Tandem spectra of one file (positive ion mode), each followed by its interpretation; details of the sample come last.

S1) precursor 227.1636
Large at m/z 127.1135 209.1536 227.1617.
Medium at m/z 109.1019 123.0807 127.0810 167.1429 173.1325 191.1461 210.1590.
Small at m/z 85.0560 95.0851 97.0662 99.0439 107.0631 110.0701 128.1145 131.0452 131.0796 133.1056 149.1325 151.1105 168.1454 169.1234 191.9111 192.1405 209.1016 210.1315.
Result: The ion is C13H23O3+. tR 3.0 min.
Peak assignments: 227.1617: precursor; 209.1536: C13H21O2+; 173.1325: C13H17+; 169.1234: C10H17O2+; 167.1429: C11H19O+; 151.1105: C10H15O+; 149.1325: C11H17+; 127.1135: C8H15O+; 123.0807: C8H11O+; 109.1019: C8H13+; 99.0439: C5H7O2+; 97.0662: C6H9O+; 95.0851: C7H11+

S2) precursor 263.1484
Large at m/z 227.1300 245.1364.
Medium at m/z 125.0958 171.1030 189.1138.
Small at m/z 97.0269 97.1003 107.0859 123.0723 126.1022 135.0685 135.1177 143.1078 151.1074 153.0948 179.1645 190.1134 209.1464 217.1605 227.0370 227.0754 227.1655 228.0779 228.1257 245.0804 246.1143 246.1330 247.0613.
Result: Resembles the [M+NH4]+ spectrum of MG 9:1;O2 (m/z 280.1755); the precursor differs by -H3N. Ion formula C12H23O6+. The formula is firmer than the structure. tR 3.0 min.
Peak assignments: 245.1364: C12H21O5+; 227.1300: C12H19O4+; 171.1030: C9H15O3+; 125.0958: C8H13O+; 107.0859: C8H11+

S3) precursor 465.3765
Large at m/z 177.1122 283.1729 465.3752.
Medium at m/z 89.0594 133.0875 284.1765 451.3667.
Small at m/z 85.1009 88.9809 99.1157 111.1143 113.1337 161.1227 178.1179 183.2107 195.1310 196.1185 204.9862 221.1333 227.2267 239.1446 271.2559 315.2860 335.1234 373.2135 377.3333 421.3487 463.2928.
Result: Likely formula C25H52O7 ([M+H]+, ion C25H53O7+). tR 6.6 min.
Peak assignments: 465.3752: precursor; 451.3667: C24H51O7+; 421.3487: C23H49O6+; 315.2860: C19H39O3+; 283.1729: C12H27O7+; 183.2107: C13H27+; 113.1337: C8H17+; 99.1157: C7H15+; 85.1009: C6H13+
Ranked candidates for C25H52O7 [M+H]+: CCCCCCCCCCCCCOCCOCCOCCOCCOCCOCCO (0.34); CC(C)CCCCCCCCCCOCCOCCOCCOCCOCCOCCO (0.13); none of these (0.53)

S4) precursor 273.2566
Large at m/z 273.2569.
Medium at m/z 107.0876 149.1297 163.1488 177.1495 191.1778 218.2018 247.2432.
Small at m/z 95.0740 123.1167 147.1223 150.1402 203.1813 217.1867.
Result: The ion is C20H33+. tR 7.6 min.
Peak assignments: 273.2569: precursor; 247.2432: C18H31+; 203.1813: C15H23+; 191.1778: C14H23+; 163.1488: C12H19+; 123.1167: C9H15+

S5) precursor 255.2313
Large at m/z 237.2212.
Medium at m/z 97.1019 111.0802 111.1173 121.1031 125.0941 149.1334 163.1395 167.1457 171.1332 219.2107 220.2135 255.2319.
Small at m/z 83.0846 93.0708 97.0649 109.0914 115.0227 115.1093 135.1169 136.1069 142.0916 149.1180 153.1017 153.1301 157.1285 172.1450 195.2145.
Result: The ion is C16H31O2+. Likely class: Lactones. tR 5.7 min.
Peak assignments: 255.2319: precursor; 237.2212: C16H29O+; 219.2107: C16H27+; 135.1169: C10H15+; 111.1173: C8H15+; 111.0802: C7H11O+; 97.1019: C7H13+; 97.0649: C6H9O+; 93.0708: C7H9+; 83.0846: C6H11+
Ranked candidates for C16H30O2 [M+H]+: 5-hexadecanolide, CCCCCCCCCCCC1CCCC(=O)O1 (0.20); none of these (0.80)

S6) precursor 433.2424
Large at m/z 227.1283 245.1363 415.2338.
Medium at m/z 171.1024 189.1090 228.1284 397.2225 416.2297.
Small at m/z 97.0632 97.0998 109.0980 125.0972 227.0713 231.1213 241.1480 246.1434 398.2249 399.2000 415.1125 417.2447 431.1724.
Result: Best ion formula, uncertain: C21H37O9+. tR 4.4 min.
Peak assignments: 415.2338: C21H35O8+; 397.2225: C21H33O7+; 245.1363: C12H21O5+; 227.1283: C12H19O4+; 171.1024: C9H15O3+; 125.0972: C8H13O+; 97.0998: C7H13+

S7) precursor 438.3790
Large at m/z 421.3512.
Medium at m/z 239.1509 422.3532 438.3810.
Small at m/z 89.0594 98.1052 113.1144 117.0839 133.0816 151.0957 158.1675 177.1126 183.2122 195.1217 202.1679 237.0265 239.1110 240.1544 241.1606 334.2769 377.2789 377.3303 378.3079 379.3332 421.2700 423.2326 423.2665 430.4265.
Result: Likely formula C23H48O6 ([M+NH4]+, ion C23H52NO6+). tR 6.8 min.
Peak assignments: 438.3810: precursor; 421.3512: C23H49O6+; 377.3303: C21H45O5+; 239.1509: C10H23O6+
Ranked candidates for C23H48O6 [M+NH4]+: 2-[2-[2-[2-(2-tridecoxyethoxy)ethoxy]ethoxy]ethoxy]ethanol, CCCCCCCCCCCCCOCCOCCOCCOCCOCCO (0.37); CCCCCCCCCCC(C)COCCOCCOCCOCCOCCO (in silico) (0.03); none of these (0.60)

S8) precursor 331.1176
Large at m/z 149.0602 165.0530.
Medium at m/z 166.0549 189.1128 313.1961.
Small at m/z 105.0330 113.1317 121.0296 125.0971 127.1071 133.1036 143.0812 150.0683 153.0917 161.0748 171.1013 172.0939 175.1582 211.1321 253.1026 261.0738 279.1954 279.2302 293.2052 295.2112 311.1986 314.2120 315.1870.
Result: Likely formula C18H18O6 ([M+H]+, ion C18H19O6+). tR 4.7 min.
Peak assignments: 165.0530: C9H9O3+; 149.0602: C9H9O2+
Ranked candidates for C18H18O6 [M+H]+: O=C(OCCOCCOC(=O)c1ccc(O)cc1)c1ccccc1 (in silico) (0.09); O=C(OCCOCCOC(=O)c1ccccc1O)c1ccccc1 (in silico) (0.05); none of these (0.86)

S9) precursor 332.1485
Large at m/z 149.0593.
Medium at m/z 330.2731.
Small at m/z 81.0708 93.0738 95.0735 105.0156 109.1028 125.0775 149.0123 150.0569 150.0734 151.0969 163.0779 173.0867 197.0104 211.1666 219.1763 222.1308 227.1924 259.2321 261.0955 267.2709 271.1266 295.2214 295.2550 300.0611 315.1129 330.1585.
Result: The ion is C18H22NO5+. tR 5.8 min.
Peak assignments: 149.0593: C9H9O2+; 109.1028: C8H13+; 81.0708: C6H9+

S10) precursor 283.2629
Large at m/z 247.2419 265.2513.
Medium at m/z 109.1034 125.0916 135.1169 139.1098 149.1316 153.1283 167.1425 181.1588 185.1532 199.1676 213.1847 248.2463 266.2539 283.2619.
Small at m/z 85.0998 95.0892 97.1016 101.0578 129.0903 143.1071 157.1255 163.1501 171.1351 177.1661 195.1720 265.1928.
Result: The ion is C18H35O2+. tR 7.7 min.
Peak assignments: 283.2619: precursor; 265.2513: C18H33O+; 247.2419: C18H31+; 213.1847: C13H25O2+; 199.1676: C12H23O2+; 185.1532: C11H21O2+; 181.1588: C12H21O+; 167.1425: C11H19O+; 153.1283: C10H17O+; 149.1316: C11H17+; 143.1071: C8H15O2+; 135.1169: C10H15+; 129.0903: C7H13O2+; 97.1016: C7H13+; 85.0998: C6H13+

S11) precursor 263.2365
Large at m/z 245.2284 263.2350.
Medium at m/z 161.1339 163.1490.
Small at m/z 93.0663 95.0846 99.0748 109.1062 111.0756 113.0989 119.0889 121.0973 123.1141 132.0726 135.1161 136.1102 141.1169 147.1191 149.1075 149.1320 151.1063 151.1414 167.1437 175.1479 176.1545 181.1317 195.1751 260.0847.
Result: The ion is C18H31O+. tR 6.2 min.
Peak assignments: 263.2350: precursor; 245.2284: C18H29+; 195.1751: C13H23O+; 175.1479: C13H19+; 167.1437: C11H19O+; 163.1490: C12H19+; 161.1339: C12H17+; 149.1320: C11H17+; 135.1161: C10H15+; 95.0846: C7H11+

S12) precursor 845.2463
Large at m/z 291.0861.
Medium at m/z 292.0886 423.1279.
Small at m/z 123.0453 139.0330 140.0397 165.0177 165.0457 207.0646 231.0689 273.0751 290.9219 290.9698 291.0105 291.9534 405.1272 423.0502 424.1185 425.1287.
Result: The ion is C40H45O20+. Likely class: Flavonoids. tR 2.0 min.
Peak assignments: 423.1279: C20H23O10+; 291.0861: C15H15O6+; 207.0646: C11H11O4+
Ranked candidates for C20H22O10 [2M+H]+: Oc1ccc(C2Oc3cc(OC4OCC(O)C(O)C4O)cc(O)c3CC2O)cc1O (0.30); OCC1OC(Oc2cc(O)c3c(c2)OC(c2ccc(O)c(O)c2)C(O)C3)C(O)C1O (0.08); none of these (0.62)

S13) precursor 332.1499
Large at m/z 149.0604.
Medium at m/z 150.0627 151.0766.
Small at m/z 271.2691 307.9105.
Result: The ion is C18H22NO5+. tR 1.4 min.
Peak assignments: 151.0766: C9H11O2+; 149.0604: C9H9O2+

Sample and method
Organism: Homo sapiens
Acquired on: maXis
Study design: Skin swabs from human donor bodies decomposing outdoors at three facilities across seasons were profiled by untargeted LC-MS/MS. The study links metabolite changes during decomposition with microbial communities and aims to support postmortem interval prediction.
Extract: 80% methanol
Method: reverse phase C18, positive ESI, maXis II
Treatment: decomposition of donor body outdoors
Material: skin swab
Clinical group: deceased
Project: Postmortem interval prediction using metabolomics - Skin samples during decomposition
